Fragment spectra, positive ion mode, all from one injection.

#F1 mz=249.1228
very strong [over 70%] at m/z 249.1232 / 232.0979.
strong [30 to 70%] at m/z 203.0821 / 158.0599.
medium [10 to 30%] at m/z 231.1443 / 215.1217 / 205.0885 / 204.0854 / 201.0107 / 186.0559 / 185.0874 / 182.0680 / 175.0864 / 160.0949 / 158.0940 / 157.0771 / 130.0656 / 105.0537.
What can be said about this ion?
Best ion formula, uncertain: C13H17N2O3+. Elutes at 2.3 min.
Fragment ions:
  105.0537: C4H9O3+
  130.0656: C9H8N+
  157.0771: C10H9N2+ loss of C3H8O3
  158.0599: C10H8NO+ loss of C3H9NO2
  175.0864: C10H11N2O+ loss of C3H6O2
  186.0559: C11H8NO2+ loss of C2H9NO
  203.0821: C11H11N2O2+ loss of C2H6O
  232.0979: C13H14NO3+ loss of NH3
  249.1232: C13H17N2O3+ precursor
Chance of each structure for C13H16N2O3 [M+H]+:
  ethyl (2S)-2-amino-3-(5-hydroxy-1H-indol-3-yl)propanoate, CCOC(=O)C(N)Cc1c[nH]c2ccc(O)cc12 (9%)
  CCOC(=O)C(N)Cc1c[nH]c2cc(O)ccc12 (in silico) (5%)
  CCOC(=O)C(N)Cc1c[nH]c2c(O)cccc12 (in silico) (4%)
  ethyl 2-amino-3-(4-hydroxy-1H-indol-3-yl)propanoate, CCOC(=O)C(N)Cc1c[nH]c2cccc(O)c12 (4%)
  not listed (78%)

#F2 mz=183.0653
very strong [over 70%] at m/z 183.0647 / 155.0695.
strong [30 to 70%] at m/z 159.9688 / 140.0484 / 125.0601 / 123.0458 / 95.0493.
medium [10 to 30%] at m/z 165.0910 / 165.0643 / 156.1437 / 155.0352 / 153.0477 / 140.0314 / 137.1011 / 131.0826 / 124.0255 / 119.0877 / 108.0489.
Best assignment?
Likely formula C9H10O4 ([M+H]+, ion C9H11O4+). Elutes at 2.6 min.
Fragment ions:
  95.0493: C6H7O+ loss of C3H4O3
  123.0458: C7H7O2+ loss of C2H4O2
  125.0601: C7H9O2+ loss of C2H2O2
  155.0352: C7H7O4+ loss of C2H4
  155.0695: C8H11O3+ loss of CO
  183.0647: C9H11O4+ precursor
Chance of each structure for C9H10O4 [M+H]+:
  Syringaldehyde, COc1cc(C=O)cc(OC)c1O (32%)
  4,5-dihydroxy-2-methoxy-3-methylbenzaldehyde, COc1c(C=O)cc(O)c(O)c1C (7%)
  2,5-dihydroxy-4-methoxy-3-methylbenzaldehyde, COc1c(O)cc(C=O)c(O)c1C (5%)
  not listed (56%)

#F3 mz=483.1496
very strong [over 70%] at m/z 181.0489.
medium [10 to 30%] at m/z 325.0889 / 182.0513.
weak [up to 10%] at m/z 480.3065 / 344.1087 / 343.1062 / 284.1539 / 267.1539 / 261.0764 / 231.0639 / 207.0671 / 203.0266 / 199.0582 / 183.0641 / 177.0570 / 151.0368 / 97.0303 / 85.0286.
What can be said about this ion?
Likely formula C22H26O12 ([M+H]+, ion C22H27O12+). Elutes at 2.9 min.
Fragment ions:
  85.0286: C4H5O2+
  97.0303: C5H5O2+
  181.0489: C9H9O4+
  183.0641: C9H11O4+
  199.0582: C9H11O5+
  207.0671: C11H11O4+
  231.0639: C13H11O4+
  261.0764: C14H13O5+
  325.0889: C15H17O8+
  343.1062: C15H19O9+
Chance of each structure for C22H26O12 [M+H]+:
  4-Hydroxy-2-methoxyphenol 1-O-(6-O-syringoyl)glucoside, COc1cc(O)ccc1OC1OC(COC(=O)c2cc(OC)c(O)c(OC)c2)C(O)C(O)C1O (19%)
  COc1cc(OC2OC(COC(=O)c3cc(OC)c(O)c(OC)c3)C(O)C(O)C2O)ccc1O (11%)
  not listed (70%)

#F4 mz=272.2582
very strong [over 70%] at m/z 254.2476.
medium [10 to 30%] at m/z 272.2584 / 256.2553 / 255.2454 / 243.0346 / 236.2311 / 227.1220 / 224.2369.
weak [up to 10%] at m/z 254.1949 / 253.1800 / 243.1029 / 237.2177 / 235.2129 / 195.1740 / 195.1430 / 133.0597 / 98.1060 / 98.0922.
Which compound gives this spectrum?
The ion is C16H34NO2+. Elutes at 4.9 min.
Fragment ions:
  195.1740: C13H23O+ loss of C3H11NO
  224.2369: C15H30N+ loss of CH4O2
  254.2476: C16H32NO+ loss of H2O
  272.2584: C16H34NO2+ precursor

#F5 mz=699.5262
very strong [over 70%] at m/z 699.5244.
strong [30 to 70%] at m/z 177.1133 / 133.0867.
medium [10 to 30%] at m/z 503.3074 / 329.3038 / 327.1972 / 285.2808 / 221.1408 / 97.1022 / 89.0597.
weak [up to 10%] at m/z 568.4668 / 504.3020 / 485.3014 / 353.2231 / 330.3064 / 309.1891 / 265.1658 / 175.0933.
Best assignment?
Likely formula C36H74O12 ([M+H]+, ion C36H75O12+). Class: Organooxygen compounds. Elutes at 7.2 min.
Fragment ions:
  89.0597: C4H9O2+
  97.1022: C7H13+
  133.0867: C6H13O3+
  177.1133: C8H17O4+
  221.1408: C10H21O5+
  265.1658: C12H25O6+
  285.2808: C18H37O2+
  309.1891: C14H29O7+
  327.1972: C21H27O3+
  329.3038: C20H41O3+
  485.3014: C22H45O11+
  503.3074: C22H47O12+
  699.5244: C36H75O12+ precursor
Chance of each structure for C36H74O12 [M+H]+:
  CCCCCCCCCCCCCCOCCOCCOCCOCCOCCOCCOCCOCCOCCOCCOCCO (47%)
  not listed (53%)

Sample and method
Organism: Homo sapiens
MS platform: maXis
Sample: method: reverse phase C18, positive ESI, Maxis Impact II; material: skin swab, lower back; clinical group: healthy; time: Week 8
Title: Lululemon clothes study
Accession: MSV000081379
